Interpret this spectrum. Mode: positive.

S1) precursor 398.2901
strong (>30%): 74.0970 [C4H12N+]
medium (5-30%): 57.0705 [C4H9+] 107.0857 [C8H11+] 109.1015 [C8H13+] 121.1017 [C9H13+] 217.2765 303.3374
weak (<5%): 67.0550 [C5H7+] 147.1165 175.0099 211.9029
Annotation: The ion is C22H40NO5+. It comes off at 9.7 min.

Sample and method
Source given for the study: environmental samples
Mass spectrometer: Q Exactive HF
Preparation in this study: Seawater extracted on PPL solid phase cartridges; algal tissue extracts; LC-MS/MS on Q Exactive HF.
Water position: Benthos
Extract: PPL solid phase extraction
Setting: kelp forest site 1
Material: seawater dissolved organic matter
Study: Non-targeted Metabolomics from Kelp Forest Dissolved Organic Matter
